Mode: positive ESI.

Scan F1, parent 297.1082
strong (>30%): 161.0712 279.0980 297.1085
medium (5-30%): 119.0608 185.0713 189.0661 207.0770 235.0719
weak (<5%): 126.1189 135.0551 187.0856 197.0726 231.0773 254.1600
C13H17N2O6+; most likely C13H16N2O6 as [M+H]+. No structure assigned. Retention time: 2.8 min.
Annotated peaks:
- 119.0608: C7H7N2+
- 135.0551: C7H7N2O+
- 161.0712: C9H9N2O+
- 185.0713: C11H9N2O+
- 189.0661: C10H9N2O2+
- 207.0770: C10H11N2O3+
- 231.0773: C12H11N2O3+
- 235.0719: C11H11N2O4+
- 279.0980: C13H15N2O5+
- 297.1085: precursor

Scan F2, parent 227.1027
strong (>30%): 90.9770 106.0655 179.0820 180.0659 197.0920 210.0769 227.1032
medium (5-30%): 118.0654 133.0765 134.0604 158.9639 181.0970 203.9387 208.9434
C10H15N2O4+; most likely C10H14N2O4 as [M+H]+. No structure assigned. Retention time: 2.7 min.
Candidates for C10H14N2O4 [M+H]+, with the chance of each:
- 0.10 Porphobilinogen, NCc1[nH]cc(CCC(=O)O)c1CC(=O)O
- 0.90 not listed
Annotated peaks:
- 106.0655: C7H8N+
- 118.0654: C8H8N+
- 133.0765: C8H9N2+
- 134.0604: C8H8NO+
- 179.0820: C9H11N2O2+
- 180.0659: C9H10NO3+
- 181.0970: C9H13N2O2+
- 197.0920: C9H13N2O3+
- 210.0769: C10H12NO4+
- 227.1032: precursor

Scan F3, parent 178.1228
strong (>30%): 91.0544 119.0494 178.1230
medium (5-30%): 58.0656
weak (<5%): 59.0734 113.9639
Composition C11H16NO+; not identified further. Retention time: 2.8 min.
Candidates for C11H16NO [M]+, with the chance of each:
- 0.34 (3-formylphenyl)methyl-trimethylazanium, C[N+](C)(C)Cc1cccc(C=O)c1
- 0.27 (2-formylphenyl)methyl-trimethylazanium, C[N+](C)(C)Cc1ccccc1C=O
- 0.16 trimethyl(phenacyl)azanium, C[N+](C)(C)CC(=O)c1ccccc1
- 0.04 (4-formylphenyl)methyl-trimethylazanium, C[N+](C)(C)Cc1ccc(C=O)cc1
- 0.19 not listed
Annotated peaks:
- 58.0656: C3H8N+
- 91.0544: C7H7+
- 119.0494: C8H7O+
- 178.1230: precursor

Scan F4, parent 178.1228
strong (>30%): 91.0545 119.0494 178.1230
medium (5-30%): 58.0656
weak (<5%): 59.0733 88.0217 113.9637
Composition C11H16NO+; not identified further. Retention time: 2.9 min.
Candidates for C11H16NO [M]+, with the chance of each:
- 0.34 (3-formylphenyl)methyl-trimethylazanium, C[N+](C)(C)Cc1cccc(C=O)c1
- 0.27 (2-formylphenyl)methyl-trimethylazanium, C[N+](C)(C)Cc1ccccc1C=O
- 0.16 trimethyl(phenacyl)azanium, C[N+](C)(C)CC(=O)c1ccccc1
- 0.04 (4-formylphenyl)methyl-trimethylazanium, C[N+](C)(C)Cc1ccc(C=O)cc1
- 0.19 not listed
Annotated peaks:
- 58.0656: C3H8N+
- 91.0545: C7H7+
- 119.0494: C8H7O+
- 178.1230: precursor

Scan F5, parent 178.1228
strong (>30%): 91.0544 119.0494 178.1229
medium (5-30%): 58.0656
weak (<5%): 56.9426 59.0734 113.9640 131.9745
Composition C11H16NO+; not identified further. Retention time: 3.2 min.
Candidates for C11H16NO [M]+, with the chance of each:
- 0.34 (3-formylphenyl)methyl-trimethylazanium, C[N+](C)(C)Cc1cccc(C=O)c1
- 0.27 (2-formylphenyl)methyl-trimethylazanium, C[N+](C)(C)Cc1ccccc1C=O
- 0.16 trimethyl(phenacyl)azanium, C[N+](C)(C)CC(=O)c1ccccc1
- 0.04 (4-formylphenyl)methyl-trimethylazanium, C[N+](C)(C)Cc1ccc(C=O)cc1
- 0.19 not listed
Annotated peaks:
- 58.0656: C3H8N+
- 91.0544: C7H7+
- 119.0494: C8H7O+
- 178.1229: precursor

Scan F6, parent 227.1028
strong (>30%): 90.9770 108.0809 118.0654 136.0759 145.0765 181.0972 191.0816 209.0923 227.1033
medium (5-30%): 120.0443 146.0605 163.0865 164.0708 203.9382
C10H15N2O4+; most likely C10H14N2O4 as [M+H]+. No structure assigned. Retention time: 2.5 min.
Candidates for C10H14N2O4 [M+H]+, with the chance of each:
- 0.12 NC(CCn1c(C=O)ccc1CO)C(=O)O (in silico)
- 0.03 2-amino-4-(2-amino-5-hydroxyphenyl)-4-hydroxybutanoic acid, Nc1ccc(O)cc1C(O)CC(N)C(=O)O
- 0.85 not listed
Annotated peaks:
- 108.0809: C7H10N+
- 118.0654: C8H8N+
- 120.0443: C7H6NO+
- 136.0759: C8H10NO+
- 145.0765: C9H9N2+
- 146.0605: C9H8NO+
- 163.0865: C9H11N2O+
- 164.0708: C9H10NO2+
- 181.0972: C9H13N2O2+
- 191.0816: C10H11N2O2+
- 209.0923: C10H13N2O3+
- 227.1033: precursor

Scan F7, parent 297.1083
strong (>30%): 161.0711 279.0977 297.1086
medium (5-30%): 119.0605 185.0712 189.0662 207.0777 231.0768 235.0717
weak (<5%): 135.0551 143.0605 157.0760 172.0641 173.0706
C13H17N2O6+; most likely C13H16N2O6 as [M+H]+. No structure assigned. Retention time: 3.6 min.
Annotated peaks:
- 119.0605: C7H7N2+
- 157.0760: C10H9N2+
- 161.0711: C9H9N2O+
- 185.0712: C11H9N2O+
- 189.0662: C10H9N2O2+
- 207.0777: C10H11N2O3+
- 231.0768: C12H11N2O3+
- 235.0717: C11H11N2O4+
- 279.0977: C13H15N2O5+
- 297.1086: precursor

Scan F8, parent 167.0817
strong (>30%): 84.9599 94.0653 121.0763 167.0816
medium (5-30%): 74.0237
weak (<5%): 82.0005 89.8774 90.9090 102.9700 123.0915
C8H11N2O2+; most likely C8H10N2O2 as [M+H]+. No structure assigned. Retention time: 2.5 min.
Candidates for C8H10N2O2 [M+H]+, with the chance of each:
- 0.13 O=C(O)C1Cc2c[nH]cc2CN1
- 0.08 O=C(O)C1Cc2[nH]ccc2CN1
- 0.79 not listed
Annotated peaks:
- 74.0237: C2H4NO2+
- 94.0653: C6H8N+
- 121.0763: C7H9N2+
- 123.0915: C7H11N2+
- 167.0816: precursor

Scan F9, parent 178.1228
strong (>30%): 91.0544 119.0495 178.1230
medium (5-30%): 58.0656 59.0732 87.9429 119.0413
Composition C11H16NO+; not identified further. Retention time: 2.3 min.
Candidates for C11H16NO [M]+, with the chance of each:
- 0.34 (3-formylphenyl)methyl-trimethylazanium, C[N+](C)(C)Cc1cccc(C=O)c1
- 0.27 (2-formylphenyl)methyl-trimethylazanium, C[N+](C)(C)Cc1ccccc1C=O
- 0.16 trimethyl(phenacyl)azanium, C[N+](C)(C)CC(=O)c1ccccc1
- 0.04 (4-formylphenyl)methyl-trimethylazanium, C[N+](C)(C)Cc1ccc(C=O)cc1
- 0.19 not listed
Annotated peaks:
- 58.0656: C3H8N+
- 91.0544: C7H7+
- 119.0495: C8H7O+
- 178.1230: precursor

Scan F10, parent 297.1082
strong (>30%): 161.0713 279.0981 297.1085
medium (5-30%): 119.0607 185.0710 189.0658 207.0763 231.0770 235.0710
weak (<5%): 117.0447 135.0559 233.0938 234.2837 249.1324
C13H17N2O6+; most likely C13H16N2O6 as [M+H]+. No structure assigned. Retention time: 3.2 min.
Annotated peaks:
- 119.0607: C7H7N2+
- 161.0713: C9H9N2O+
- 185.0710: C11H9N2O+
- 189.0658: C10H9N2O2+
- 207.0763: C10H11N2O3+
- 231.0770: C12H11N2O3+
- 235.0710: C11H11N2O4+
- 279.0981: C13H15N2O5+
- 297.1085: precursor

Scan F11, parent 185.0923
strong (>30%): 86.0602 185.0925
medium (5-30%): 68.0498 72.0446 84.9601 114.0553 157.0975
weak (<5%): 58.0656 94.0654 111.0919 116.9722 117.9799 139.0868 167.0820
Composition C8H13N2O3+; not identified further. Retention time: 3.4 min.
Candidates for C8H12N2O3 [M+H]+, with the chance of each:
- 0.16 S,R,R-cyclo(Ala, OHPro), CC1N=C(O)C2CC(O)CN2C1=O
- 0.84 not listed
Annotated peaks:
- 68.0498: C4H6N+
- 72.0446: C3H6NO+
- 86.0602: C4H8NO+
- 94.0654: C6H8N+
- 111.0919: C6H11N2+
- 114.0553: C5H8NO2+
- 139.0868: C7H11N2O+
- 157.0975: C7H13N2O2+
- 185.0925: precursor

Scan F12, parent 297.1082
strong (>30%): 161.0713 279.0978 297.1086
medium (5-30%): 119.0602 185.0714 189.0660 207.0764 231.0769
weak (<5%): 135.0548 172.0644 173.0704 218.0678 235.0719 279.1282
C13H17N2O6+; most likely C13H16N2O6 as [M+H]+. No structure assigned. Retention time: 3.3 min.
Annotated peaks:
- 119.0602: C7H7N2+
- 135.0548: C7H7N2O+
- 161.0713: C9H9N2O+
- 173.0704: C10H9N2O+
- 185.0714: C11H9N2O+
- 189.0660: C10H9N2O2+
- 207.0764: C10H11N2O3+
- 231.0769: C12H11N2O3+
- 235.0719: C11H11N2O4+
- 279.0978: C13H15N2O5+
- 297.1086: precursor

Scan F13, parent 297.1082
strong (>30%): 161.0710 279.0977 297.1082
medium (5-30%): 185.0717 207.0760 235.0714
C13H17N2O6+; most likely C13H16N2O6 as [M+H]+. No structure assigned. Retention time: 2.9 min.
Annotated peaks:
- 161.0710: C9H9N2O+
- 185.0717: C11H9N2O+
- 207.0760: C10H11N2O3+
- 235.0714: C11H11N2O4+
- 279.0977: C13H15N2O5+
- 297.1082: precursor

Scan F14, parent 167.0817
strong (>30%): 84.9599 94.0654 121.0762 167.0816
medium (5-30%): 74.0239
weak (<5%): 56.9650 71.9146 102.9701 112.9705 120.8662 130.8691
C8H11N2O2+; most likely C8H10N2O2 as [M+H]+. No structure assigned. Retention time: 2.4 min.
Candidates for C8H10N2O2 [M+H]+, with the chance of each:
- 0.13 O=C(O)C1Cc2c[nH]cc2CN1
- 0.08 O=C(O)C1Cc2[nH]ccc2CN1
- 0.79 not listed
Annotated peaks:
- 74.0239: C2H4NO2+
- 94.0654: C6H8N+
- 121.0762: C7H9N2+
- 167.0816: precursor

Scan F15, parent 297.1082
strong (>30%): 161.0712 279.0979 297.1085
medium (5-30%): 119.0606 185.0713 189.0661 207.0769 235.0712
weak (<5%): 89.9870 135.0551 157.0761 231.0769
C13H17N2O6+; most likely C13H16N2O6 as [M+H]+. No structure assigned. Retention time: 3.5 min.
Annotated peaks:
- 119.0606: C7H7N2+
- 135.0551: C7H7N2O+
- 161.0712: C9H9N2O+
- 185.0713: C11H9N2O+
- 189.0661: C10H9N2O2+
- 207.0769: C10H11N2O3+
- 231.0769: C12H11N2O3+
- 235.0712: C11H11N2O4+
- 279.0979: C13H15N2O5+
- 297.1085: precursor

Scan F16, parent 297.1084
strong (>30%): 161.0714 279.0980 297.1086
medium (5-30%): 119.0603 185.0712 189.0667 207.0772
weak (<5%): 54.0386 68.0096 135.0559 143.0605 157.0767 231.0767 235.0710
C13H17N2O6+; most likely C13H16N2O6 as [M+H]+. No structure assigned. Retention time: 1.7 min.
Annotated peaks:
- 119.0603: C7H7N2+
- 161.0714: C9H9N2O+
- 185.0712: C11H9N2O+
- 189.0667: C10H9N2O2+
- 207.0772: C10H11N2O3+
- 235.0710: C11H11N2O4+
- 279.0980: C13H15N2O5+
- 297.1086: precursor

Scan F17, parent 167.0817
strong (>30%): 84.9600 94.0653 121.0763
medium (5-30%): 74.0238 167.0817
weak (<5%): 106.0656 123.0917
C8H11N2O2+; most likely C8H10N2O2 as [M+H]+. No structure assigned. Retention time: 2.3 min.
Candidates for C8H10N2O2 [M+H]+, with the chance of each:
- 0.13 O=C(O)C1Cc2c[nH]cc2CN1
- 0.08 O=C(O)C1Cc2[nH]ccc2CN1
- 0.79 not listed
Annotated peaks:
- 74.0238: C2H4NO2+
- 94.0653: C6H8N+
- 121.0763: C7H9N2+
- 167.0817: precursor

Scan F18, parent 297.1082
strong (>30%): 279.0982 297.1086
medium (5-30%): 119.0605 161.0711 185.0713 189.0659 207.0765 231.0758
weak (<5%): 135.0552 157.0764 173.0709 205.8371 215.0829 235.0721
C13H17N2O6+; most likely C13H16N2O6 as [M+H]+. No structure assigned. Retention time: 3.8 min.
Annotated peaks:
- 119.0605: C7H7N2+
- 135.0552: C7H7N2O+
- 157.0764: C10H9N2+
- 161.0711: C9H9N2O+
- 185.0713: C11H9N2O+
- 189.0659: C10H9N2O2+
- 207.0765: C10H11N2O3+
- 235.0721: C11H11N2O4+
- 279.0982: C13H15N2O5+
- 297.1086: precursor

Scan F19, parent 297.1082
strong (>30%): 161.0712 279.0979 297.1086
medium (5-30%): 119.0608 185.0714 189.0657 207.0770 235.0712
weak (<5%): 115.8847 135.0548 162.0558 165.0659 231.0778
C13H17N2O6+; most likely C13H16N2O6 as [M+H]+. No structure assigned. Retention time: 3.1 min.
Annotated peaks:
- 119.0608: C7H7N2+
- 161.0712: C9H9N2O+
- 185.0714: C11H9N2O+
- 189.0657: C10H9N2O2+
- 207.0770: C10H11N2O3+
- 231.0778: C12H11N2O3+
- 235.0712: C11H11N2O4+
- 279.0979: C13H15N2O5+
- 297.1086: precursor

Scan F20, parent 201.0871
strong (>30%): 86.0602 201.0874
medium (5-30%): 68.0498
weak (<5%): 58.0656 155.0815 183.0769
C8H13N2O4+; most likely C8H12N2O4 as [M+H]+. No structure assigned. Retention time: 1.4 min.
Annotated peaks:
- 68.0498: C4H6N+
- 86.0602: C4H8NO+
- 201.0874: precursor

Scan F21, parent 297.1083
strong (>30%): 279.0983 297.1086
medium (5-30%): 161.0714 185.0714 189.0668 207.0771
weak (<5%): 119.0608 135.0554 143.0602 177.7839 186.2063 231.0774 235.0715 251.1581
C13H17N2O6+; most likely C13H16N2O6 as [M+H]+. No structure assigned. Retention time: 2.6 min.
Annotated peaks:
- 119.0608: C7H7N2+
- 135.0554: C7H7N2O+
- 143.0602: C9H7N2+
- 161.0714: C9H9N2O+
- 185.0714: C11H9N2O+
- 189.0668: C10H9N2O2+
- 207.0771: C10H11N2O3+
- 231.0774: C12H11N2O3+
- 235.0715: C11H11N2O4+
- 279.0983: C13H15N2O5+
- 297.1086: precursor

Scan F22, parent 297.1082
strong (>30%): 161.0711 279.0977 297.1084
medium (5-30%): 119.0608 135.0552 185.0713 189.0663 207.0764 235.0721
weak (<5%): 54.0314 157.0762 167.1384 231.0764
C13H17N2O6+; most likely C13H16N2O6 as [M+H]+. No structure assigned. Retention time: 1.8 min.
Annotated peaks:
- 119.0608: C7H7N2+
- 135.0552: C7H7N2O+
- 157.0762: C10H9N2+
- 161.0711: C9H9N2O+
- 185.0713: C11H9N2O+
- 189.0663: C10H9N2O2+
- 207.0764: C10H11N2O3+
- 231.0764: C12H11N2O3+
- 235.0721: C11H11N2O4+
- 279.0977: C13H15N2O5+
- 297.1084: precursor

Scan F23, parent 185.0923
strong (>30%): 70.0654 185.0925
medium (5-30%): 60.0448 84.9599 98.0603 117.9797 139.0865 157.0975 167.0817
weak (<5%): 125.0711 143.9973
Composition C8H13N2O3+; not identified further. Retention time: 3.8 min.
Candidates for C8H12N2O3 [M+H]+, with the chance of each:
- 0.47 O=C1NC(CO)C(=O)N2CCCC12
- 0.53 not listed
Annotated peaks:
- 60.0448: C2H6NO+
- 70.0654: C4H8N+
- 98.0603: C5H8NO+
- 125.0711: C6H9N2O+
- 139.0865: C7H11N2O+
- 157.0975: C7H13N2O2+
- 167.0817: C8H11N2O2+
- 185.0925: precursor

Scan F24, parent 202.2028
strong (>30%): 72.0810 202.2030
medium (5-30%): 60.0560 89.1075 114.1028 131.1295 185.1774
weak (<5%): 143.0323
C9H24N5+; most likely C9H23N5 as [M+H]+. No structure assigned. Retention time: 1.2 min.
Candidates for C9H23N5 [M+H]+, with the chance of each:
- 0.13 NCCCCN=C(N)NCCCCN (in silico)
- 0.03 N=C(N)N(CCCCN)CCCCN (in silico)
- 0.84 not listed
Annotated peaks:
- 72.0810: C4H10N+
- 89.1075: C4H13N2+
- 114.1028: C5H12N3+
- 131.1295: C5H15N4+
- 185.1774: C9H21N4+
- 202.2030: precursor

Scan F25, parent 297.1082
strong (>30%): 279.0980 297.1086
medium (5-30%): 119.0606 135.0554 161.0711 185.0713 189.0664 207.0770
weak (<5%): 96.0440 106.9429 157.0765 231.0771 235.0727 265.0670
C13H17N2O6+; most likely C13H16N2O6 as [M+H]+. No structure assigned. Retention time: 3.9 min.
Annotated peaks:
- 119.0606: C7H7N2+
- 135.0554: C7H7N2O+
- 157.0765: C10H9N2+
- 161.0711: C9H9N2O+
- 185.0713: C11H9N2O+
- 189.0664: C10H9N2O2+
- 207.0770: C10H11N2O3+
- 231.0771: C12H11N2O3+
- 235.0727: C11H11N2O4+
- 279.0980: C13H15N2O5+
- 297.1086: precursor

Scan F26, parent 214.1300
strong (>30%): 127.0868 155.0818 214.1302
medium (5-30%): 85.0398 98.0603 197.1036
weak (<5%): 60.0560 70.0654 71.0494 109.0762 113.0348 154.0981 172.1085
C8H16N5O2+; most likely C8H15N5O2 as [M+H]+. No structure assigned. Retention time: 1.5 min.
Candidates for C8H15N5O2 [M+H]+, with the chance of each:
- 0.46 2-[3-[(2S)-3,6-dioxopiperazin-2-yl]propyl]guanidine, NC(N)=NCCCC1NC(=O)CNC1=O
- 0.54 not listed
Annotated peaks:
- 70.0654: C4H8N+
- 71.0494: C4H7O+
- 85.0398: C3H5N2O+
- 98.0603: C5H8NO+
- 113.0348: C4H5N2O2+
- 127.0868: C6H11N2O+
- 155.0818: C7H11N2O2+
- 197.1036: C8H13N4O2+
- 214.1302: precursor

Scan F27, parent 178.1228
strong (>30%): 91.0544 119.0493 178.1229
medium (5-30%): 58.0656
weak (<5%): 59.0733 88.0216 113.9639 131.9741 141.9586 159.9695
Composition C11H16NO+; not identified further. Retention time: 2.4 min.
Candidates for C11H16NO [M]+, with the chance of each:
- 0.34 (3-formylphenyl)methyl-trimethylazanium, C[N+](C)(C)Cc1cccc(C=O)c1
- 0.27 (2-formylphenyl)methyl-trimethylazanium, C[N+](C)(C)Cc1ccccc1C=O
- 0.16 trimethyl(phenacyl)azanium, C[N+](C)(C)CC(=O)c1ccccc1
- 0.04 (4-formylphenyl)methyl-trimethylazanium, C[N+](C)(C)Cc1ccc(C=O)cc1
- 0.19 not listed
Annotated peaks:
- 58.0656: C3H8N+
- 91.0544: C7H7+
- 119.0493: C8H7O+
- 178.1229: precursor

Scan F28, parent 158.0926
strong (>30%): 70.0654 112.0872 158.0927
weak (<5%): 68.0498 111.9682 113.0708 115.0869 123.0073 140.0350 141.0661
C6H12N3O2+; most likely C6H11N3O2 as [M+H]+. No structure assigned. Retention time: 2.7 min.
Candidates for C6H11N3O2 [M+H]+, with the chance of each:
- 0.21 2-amino-5-(cyanoamino)pentanoic acid, N#CNCCCC(N)C(=O)O
- 0.21 NC1=NCCCC(C(=O)O)N1
- 0.04 2-amino-2-(propyliminomethylimino)acetic acid, CCCN=CN=C(N)C(=O)O
- 0.54 not listed
Annotated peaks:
- 70.0654: C4H8N+
- 112.0872: C5H10N3+
- 115.0869: C5H11N2O+
- 141.0661: C6H9N2O2+
- 158.0927: precursor

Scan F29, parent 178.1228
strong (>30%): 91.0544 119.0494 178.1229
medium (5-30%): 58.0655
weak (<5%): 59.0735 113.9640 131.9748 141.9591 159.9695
Composition C11H16NO+; not identified further. Retention time: 2.7 min.
Candidates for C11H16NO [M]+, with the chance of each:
- 0.34 (3-formylphenyl)methyl-trimethylazanium, C[N+](C)(C)Cc1cccc(C=O)c1
- 0.27 (2-formylphenyl)methyl-trimethylazanium, C[N+](C)(C)Cc1ccccc1C=O
- 0.16 trimethyl(phenacyl)azanium, C[N+](C)(C)CC(=O)c1ccccc1
- 0.04 (4-formylphenyl)methyl-trimethylazanium, C[N+](C)(C)Cc1ccc(C=O)cc1
- 0.19 not listed
Annotated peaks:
- 58.0655: C3H8N+
- 91.0544: C7H7+
- 119.0494: C8H7O+
- 178.1229: precursor

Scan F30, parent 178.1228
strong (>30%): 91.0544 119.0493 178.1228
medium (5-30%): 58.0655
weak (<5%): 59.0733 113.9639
Composition C11H16NO+; not identified further. Retention time: 3.1 min.
Candidates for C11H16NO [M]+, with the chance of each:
- 0.34 (3-formylphenyl)methyl-trimethylazanium, C[N+](C)(C)Cc1cccc(C=O)c1
- 0.27 (2-formylphenyl)methyl-trimethylazanium, C[N+](C)(C)Cc1ccccc1C=O
- 0.16 trimethyl(phenacyl)azanium, C[N+](C)(C)CC(=O)c1ccccc1
- 0.04 (4-formylphenyl)methyl-trimethylazanium, C[N+](C)(C)Cc1ccc(C=O)cc1
- 0.19 not listed
Annotated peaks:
- 58.0655: C3H8N+
- 91.0544: C7H7+
- 119.0493: C8H7O+
- 178.1228: precursor

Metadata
Organism or sample type: Camellia sinensis
Instrument: Thermo Q-Exactive Focus
This injection: material: dark tea leaves
Study: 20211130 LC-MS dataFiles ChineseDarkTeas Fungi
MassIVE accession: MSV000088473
